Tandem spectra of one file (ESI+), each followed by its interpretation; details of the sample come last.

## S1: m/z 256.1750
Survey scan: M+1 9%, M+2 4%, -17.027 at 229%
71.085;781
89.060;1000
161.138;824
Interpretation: The ion is C10H26NO6+. Another ion of the same compound would help confirm this. tR 4.3 min. Energy setting: 50.
Fragment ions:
- 89.060 C4H9O2+
- 71.085 C5H11+

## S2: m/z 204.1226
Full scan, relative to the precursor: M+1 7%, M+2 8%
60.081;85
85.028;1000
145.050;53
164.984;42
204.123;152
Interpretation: The ion is C9H18NO4+. tR 4.4 min. Energy setting: 50.
Fragment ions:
- 204.123 precursor
- 145.050 C6H9O4+ loss of C3H9N
- 85.028 C4H5O2+
- 60.081 C3H10N+

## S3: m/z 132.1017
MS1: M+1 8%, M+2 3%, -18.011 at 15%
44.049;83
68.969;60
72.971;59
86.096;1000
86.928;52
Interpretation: Ion C6H14NO2+, likely [M+H]+ of C6H13NO2; structure open. tR 4.4 min. Energy setting: 50.
Structure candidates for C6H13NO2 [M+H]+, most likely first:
- Leucine, CC(C)CC(N)C(=O)O 0.34
- none of these 0.66
Fragment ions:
- 86.096 C5H12N+ loss of CH2O2
- 44.049 C2H6N+ loss of C4H8O2

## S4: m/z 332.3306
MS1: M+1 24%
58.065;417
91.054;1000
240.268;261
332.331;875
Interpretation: [M]+ of C23H42N: Benzyl-dimethyl-tetradecylammonium, CCCCCCCCCCCCCC[N+](C)(C)Cc1ccccc1, or an isomer much like it. tR 4.4 min. Energy setting: 50.
Structure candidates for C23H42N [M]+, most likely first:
- Benzyl-dimethyl-tetradecylammonium, CCCCCCCCCCCCCC[N+](C)(C)Cc1ccccc1 0.97
- none of these 0.03
Fragment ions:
- 332.331 precursor
- 240.268 C16H34N+ loss of C7H8
- 91.054 C7H7+
- 58.065 C3H8N+

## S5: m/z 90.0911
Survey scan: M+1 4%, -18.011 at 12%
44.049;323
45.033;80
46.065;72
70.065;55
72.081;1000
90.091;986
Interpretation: Ion C4H12NO+, likely [M+H]+ of C4H11NO; structure open. tR 4.4 min. Energy setting: 50.
Structure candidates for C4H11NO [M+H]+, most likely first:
- Dimethylethanolamine, CN(C)CCO 0.40
- 4-Amino-1-butanol, NCCCCO 0.09
- 3-aminobutan-2-ol, CC(N)C(C)O 0.04
- none of these 0.47
Fragment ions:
- 90.091 precursor
- 72.081 C4H10N+ loss of H2O
- 46.065 C2H8N+ loss of C2H4O
- 45.033 C2H5O+ loss of C2H7N
- 44.049 C2H6N+ loss of C2H6O

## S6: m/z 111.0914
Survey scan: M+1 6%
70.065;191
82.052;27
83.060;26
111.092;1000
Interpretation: The ion is C6H11N2+. tR 4.4 min. Energy setting: 50.
Fragment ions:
- 111.092 precursor
- 83.060 C4H7N2+ loss of C2H4
- 70.065 C4H8N+ loss of C2H3N

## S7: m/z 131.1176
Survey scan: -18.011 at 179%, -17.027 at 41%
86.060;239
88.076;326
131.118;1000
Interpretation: The ion is C6H15N2O+. tR 4.4 min. Energy setting: 50.
Fragment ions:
- 131.118 precursor
- 88.076 C4H10NO+ loss of C2H5N
- 86.060 C4H8NO+ loss of C2H7N

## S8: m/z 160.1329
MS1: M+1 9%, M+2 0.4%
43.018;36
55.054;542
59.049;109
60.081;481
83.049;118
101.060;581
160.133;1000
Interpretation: The ion is C8H18NO2+. tR 4.4 min. Energy setting: 50.
Fragment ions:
- 160.133 precursor
- 101.060 C5H9O2+ loss of C3H9N
- 83.049 C5H7O+ loss of C3H11NO
- 60.081 C3H10N+
- 59.049 C3H7O+
- 55.054 C4H7+
- 43.018 C2H3O+

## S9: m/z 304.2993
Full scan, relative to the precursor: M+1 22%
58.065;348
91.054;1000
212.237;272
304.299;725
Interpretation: The ion is C21H38N+. tR 4.4 min. Energy setting: 50.
Fragment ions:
- 304.299 precursor
- 212.237 C14H30N+ loss of C7H8
- 91.054 C7H7+
- 58.065 C3H8N+

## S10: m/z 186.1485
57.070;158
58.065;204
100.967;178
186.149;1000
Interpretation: The ion is C10H20NO2+. tR 4.4 min. Energy setting: 50.
Fragment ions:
- 186.149 precursor
- 58.065 C3H8N+
- 57.070 C4H9+

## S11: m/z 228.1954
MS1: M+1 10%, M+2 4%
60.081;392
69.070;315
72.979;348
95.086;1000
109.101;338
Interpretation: The ion is C13H26NO2+. tR 4.4 min. Energy setting: 50.
Fragment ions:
- 109.101 C8H13+
- 95.086 C7H11+
- 69.070 C5H9+
- 60.081 C3H10N+

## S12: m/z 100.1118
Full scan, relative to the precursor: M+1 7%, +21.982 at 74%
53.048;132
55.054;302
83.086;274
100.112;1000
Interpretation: The ion is C6H14N+. tR 4.4 min. Energy setting: 50.
Fragment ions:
- 100.112 precursor
- 83.086 C6H11+ loss of NH3
- 55.054 C4H7+ loss of C2H7N

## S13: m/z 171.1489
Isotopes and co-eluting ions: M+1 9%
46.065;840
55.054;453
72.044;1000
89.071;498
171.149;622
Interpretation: Ion C9H19N2O+, likely [M+H]+ of C9H18N2O; structure open. Likely class: Organic carbonic acids and derivatives. tR 4.4 min. Energy setting: 50.
Structure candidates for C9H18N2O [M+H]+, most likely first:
- 3-Cyclohexyl-1,1-dimethylurea, CN(C)C(=O)NC1CCCCC1 0.19
- none of these 0.81
Fragment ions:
- 171.149 precursor
- 89.071 C3H9N2O+ loss of C6H10
- 72.044 C3H6NO+ loss of C6H13N
- 55.054 C4H7+
- 46.065 C2H8N+

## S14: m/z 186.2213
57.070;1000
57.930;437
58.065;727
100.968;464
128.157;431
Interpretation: The ion is C12H28N+. tR 4.4 min. Energy setting: 50.
Fragment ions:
- 58.065 C3H8N+
- 57.070 C4H9+

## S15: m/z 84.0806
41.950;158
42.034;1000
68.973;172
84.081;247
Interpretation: The ion is C5H10N+. May be an in-source fragment. tR 4.4 min. Energy setting: 50.
Fragment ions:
- 84.081 precursor
- 42.034 C2H4N+ loss of C3H6

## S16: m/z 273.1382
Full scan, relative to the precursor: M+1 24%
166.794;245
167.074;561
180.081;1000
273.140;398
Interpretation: The ion is C19H17N2+. tR 4.4 min. Energy setting: 50.
Structure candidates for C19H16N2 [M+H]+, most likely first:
- N,N'-diphenylbenzenecarboximidamide, c1ccc(N=C(Nc2ccccc2)c2ccccc2)cc1 0.37
- N-(benzhydrylideneamino)aniline, c1ccc(NN=C(c2ccccc2)c2ccccc2)cc1 0.08
- none of these 0.55
Fragment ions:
- 273.140 precursor
- 180.081 C13H10N+ loss of C6H7N
- 167.074 C12H9N+•

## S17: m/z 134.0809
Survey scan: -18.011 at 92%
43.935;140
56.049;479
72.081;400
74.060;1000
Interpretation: Ion C5H12NO3+, likely [M+H]+ of C5H11NO3; structure open. tR 4.4 min. Energy setting: 50.
Fragment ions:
- 74.060 C3H8NO+ loss of C2H4O2
- 72.081 C4H10N+ loss of CH2O3
- 56.049 C3H6N+ loss of C2H6O3

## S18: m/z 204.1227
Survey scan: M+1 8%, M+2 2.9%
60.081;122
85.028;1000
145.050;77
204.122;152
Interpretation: The ion is C9H18NO4+. tR 4.4 min. Energy setting: 50.
Fragment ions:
- 204.122 precursor
- 145.050 C6H9O4+ loss of C3H9N
- 85.028 C4H5O2+
- 60.081 C3H10N+

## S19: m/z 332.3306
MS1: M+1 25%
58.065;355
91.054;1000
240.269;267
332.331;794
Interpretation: [M]+ of C23H42N: Benzyl-dimethyl-tetradecylammonium, CCCCCCCCCCCCCC[N+](C)(C)Cc1ccccc1, or an isomer much like it. tR 4.4 min. Energy setting: 50.
Structure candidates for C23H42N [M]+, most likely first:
- Benzyl-dimethyl-tetradecylammonium, CCCCCCCCCCCCCC[N+](C)(C)Cc1ccccc1 0.97
- none of these 0.03
Fragment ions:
- 332.331 precursor
- 240.269 C16H34N+ loss of C7H8
- 91.054 C7H7+
- 58.065 C3H8N+

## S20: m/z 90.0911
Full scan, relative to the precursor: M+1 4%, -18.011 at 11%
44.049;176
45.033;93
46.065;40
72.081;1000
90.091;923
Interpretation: Ion C4H12NO+, likely [M+H]+ of C4H11NO; structure open. tR 4.4 min. Energy setting: 50.
Structure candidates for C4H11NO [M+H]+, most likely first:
- Dimethylethanolamine, CN(C)CCO 0.40
- 4-Amino-1-butanol, NCCCCO 0.09
- 3-aminobutan-2-ol, CC(N)C(C)O 0.04
- none of these 0.47
Fragment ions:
- 90.091 precursor
- 72.081 C4H10N+ loss of H2O
- 46.065 C2H8N+ loss of C2H4O
- 45.033 C2H5O+ loss of C2H7N
- 44.049 C2H6N+ loss of C2H6O

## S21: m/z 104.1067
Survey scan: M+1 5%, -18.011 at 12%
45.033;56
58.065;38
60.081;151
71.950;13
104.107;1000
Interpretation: The ion is C5H14NO+. tR 4.4 min. Energy setting: 50.
Fragment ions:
- 104.107 precursor
- 60.081 C3H10N+ loss of C2H4O
- 58.065 C3H8N+ loss of C2H6O
- 45.033 C2H5O+ loss of C3H9N

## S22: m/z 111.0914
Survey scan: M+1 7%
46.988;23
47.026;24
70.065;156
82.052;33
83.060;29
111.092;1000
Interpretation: The ion is C6H11N2+. tR 4.4 min. Energy setting: 50.
Fragment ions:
- 111.092 precursor
- 83.060 C4H7N2+ loss of C2H4
- 70.065 C4H8N+ loss of C2H3N

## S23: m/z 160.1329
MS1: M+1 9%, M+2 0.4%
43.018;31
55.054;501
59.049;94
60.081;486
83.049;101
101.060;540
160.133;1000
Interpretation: The ion is C8H18NO2+. tR 4.5 min. Energy setting: 50.
Fragment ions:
- 160.133 precursor
- 101.060 C5H9O2+ loss of C3H9N
- 83.049 C5H7O+ loss of C3H11NO
- 60.081 C3H10N+
- 59.049 C3H7O+
- 55.054 C4H7+
- 43.018 C2H3O+

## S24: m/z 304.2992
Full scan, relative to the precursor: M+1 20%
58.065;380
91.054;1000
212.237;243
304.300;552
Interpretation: [M]+ of C21H38N: Benzododecinium, CCCCCCCCCCCC[N+](C)(C)Cc1ccccc1, or an isomer much like it. tR 4.5 min. Energy setting: 50.
Structure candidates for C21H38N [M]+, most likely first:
- Benzododecinium, CCCCCCCCCCCC[N+](C)(C)Cc1ccccc1 0.97
- none of these 0.03
Fragment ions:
- 304.300 precursor
- 212.237 C14H30N+ loss of C7H8
- 91.054 C7H7+
- 58.065 C3H8N+

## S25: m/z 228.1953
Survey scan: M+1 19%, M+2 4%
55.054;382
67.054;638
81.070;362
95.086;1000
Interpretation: The ion is C13H26NO2+. tR 4.5 min. Energy setting: 50.
Fragment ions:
- 95.086 C7H11+
- 81.070 C6H9+
- 67.054 C5H7+
- 55.054 C4H7+

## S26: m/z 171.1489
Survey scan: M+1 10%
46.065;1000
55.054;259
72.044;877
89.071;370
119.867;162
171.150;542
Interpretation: Ion C9H19N2O+, likely [M+H]+ of C9H18N2O; structure open. Likely class: Organic carbonic acids and derivatives. tR 4.5 min. Energy setting: 50.
Structure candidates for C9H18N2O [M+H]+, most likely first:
- 3-Cyclohexyl-1,1-dimethylurea, CN(C)C(=O)NC1CCCCC1 0.19
- none of these 0.81
Fragment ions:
- 171.150 precursor
- 89.071 C3H9N2O+ loss of C6H10
- 72.044 C3H6NO+ loss of C6H13N
- 55.054 C4H7+
- 46.065 C2H8N+

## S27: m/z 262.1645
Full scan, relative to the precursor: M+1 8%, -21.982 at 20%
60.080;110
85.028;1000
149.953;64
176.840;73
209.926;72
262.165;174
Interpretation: CAR 5:0;O, C12H23NO5, [M+H]+; acylcarnitine by its class-specific fragments. tR 4.5 min. Energy setting: 50.
Fragment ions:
- 262.165 precursor
- 85.028 C4H5O2+
- 60.080 C3H10N+

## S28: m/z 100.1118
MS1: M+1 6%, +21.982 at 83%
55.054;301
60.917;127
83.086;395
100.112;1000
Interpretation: The ion is C6H14N+. tR 4.5 min. Energy setting: 50.
Fragment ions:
- 100.112 precursor
- 83.086 C6H11+ loss of NH3
- 55.054 C4H7+ loss of C2H7N

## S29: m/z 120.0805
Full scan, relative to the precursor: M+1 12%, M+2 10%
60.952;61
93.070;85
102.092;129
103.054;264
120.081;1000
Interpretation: The ion is C8H10N+. May be an in-source fragment. tR 4.5 min. Energy setting: 50.
Fragment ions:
- 120.081 precursor
- 103.054 C8H7+ loss of NH3
- 93.070 C7H9+ loss of HCN

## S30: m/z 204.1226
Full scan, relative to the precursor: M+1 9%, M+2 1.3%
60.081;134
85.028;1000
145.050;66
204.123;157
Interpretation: The ion is C9H18NO4+. tR 4.5 min. Energy setting: 50.
Fragment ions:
- 204.123 precursor
- 145.050 C6H9O4+ loss of C3H9N
- 85.028 C4H5O2+
- 60.081 C3H10N+

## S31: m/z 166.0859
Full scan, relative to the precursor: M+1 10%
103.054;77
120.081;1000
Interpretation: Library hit: Phenylalanine; C9H11NO2; [M+H]+; NC(Cc1ccccc1)C(=O)O. tR 4.5 min. Energy setting: 50.
Fragment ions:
- 120.081 C8H10N+ loss of CH2O2
- 103.054 C8H7+ loss of CH5NO2

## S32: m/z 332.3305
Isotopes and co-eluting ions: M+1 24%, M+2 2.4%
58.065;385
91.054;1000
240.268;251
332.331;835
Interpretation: [M]+ of C23H42N: Benzyl-dimethyl-tetradecylammonium, CCCCCCCCCCCCCC[N+](C)(C)Cc1ccccc1, or an isomer much like it. tR 4.5 min. Energy setting: 50.
Structure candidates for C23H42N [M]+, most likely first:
- Benzyl-dimethyl-tetradecylammonium, CCCCCCCCCCCCCC[N+](C)(C)Cc1ccccc1 0.97
- none of these 0.03
Fragment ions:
- 332.331 precursor
- 240.268 C16H34N+ loss of C7H8
- 91.054 C7H7+
- 58.065 C3H8N+

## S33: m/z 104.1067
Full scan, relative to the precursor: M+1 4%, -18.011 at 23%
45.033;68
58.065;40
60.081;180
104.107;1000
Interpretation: [M]+ of C5H14NO: Choline, C[N+](C)(C)CCO. tR 4.5 min. Energy setting: 50.
Structure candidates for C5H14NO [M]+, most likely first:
- Choline, C[N+](C)(C)CCO 0.95
- none of these 0.05
Fragment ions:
- 104.107 precursor
- 60.081 C3H10N+ protonated trimethylamine
- 58.065 C3H8N+ dimethyliminium
- 45.033 C2H5O+ loss of C3H9N

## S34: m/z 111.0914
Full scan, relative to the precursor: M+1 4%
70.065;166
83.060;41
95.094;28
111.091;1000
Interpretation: The ion is C6H11N2+. tR 4.5 min. Energy setting: 50.
Fragment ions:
- 111.091 precursor
- 83.060 C4H7N2+ loss of C2H4
- 70.065 C4H8N+ loss of C2H3N

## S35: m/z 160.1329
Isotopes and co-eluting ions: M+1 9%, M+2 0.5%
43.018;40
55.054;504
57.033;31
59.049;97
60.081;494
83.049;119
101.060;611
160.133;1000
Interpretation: The ion is C8H18NO2+. tR 4.5 min. Energy setting: 50.
Fragment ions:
- 160.133 precursor
- 101.060 C5H9O2+ loss of C3H9N
- 83.049 C5H7O+ loss of C3H11NO
- 60.081 C3H10N+
- 59.049 C3H7O+
- 57.033 C3H5O+
- 55.054 C4H7+
- 43.018 C2H3O+

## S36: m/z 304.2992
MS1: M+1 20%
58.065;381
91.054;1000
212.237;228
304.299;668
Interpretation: The ion is C21H38N+. tR 4.5 min. Energy setting: 50.
Fragment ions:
- 304.299 precursor
- 212.237 C14H30N+ loss of C7H8
- 91.054 C7H7+
- 58.065 C3H8N+

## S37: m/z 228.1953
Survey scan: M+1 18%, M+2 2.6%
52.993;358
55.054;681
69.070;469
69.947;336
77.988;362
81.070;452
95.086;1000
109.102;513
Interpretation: The ion is C13H26NO2+. tR 4.5 min. Energy setting: 50.
Fragment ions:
- 109.102 C8H13+
- 95.086 C7H11+
- 81.070 C6H9+
- 69.070 C5H9+
- 55.054 C4H7+

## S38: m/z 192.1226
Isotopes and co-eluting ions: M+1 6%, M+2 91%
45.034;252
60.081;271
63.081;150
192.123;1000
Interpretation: The ion is C8H18NO4+. tR 4.5 min. Energy setting: 50.
Fragment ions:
- 192.123 precursor
- 60.081 C3H10N+
- 45.034 C2H5O+

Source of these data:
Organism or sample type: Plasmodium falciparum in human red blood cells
Instrument: Thermo Orbitrap Exploris 240
Sample: dose: 41 µM; material: red blood cells; health: infected; time: 12 h; strain: PfD7-GFP; chromatography: HILIC; Atlantis Premier BEH Z-HILIC (100 x 2.1mm, 1.7um)
Title: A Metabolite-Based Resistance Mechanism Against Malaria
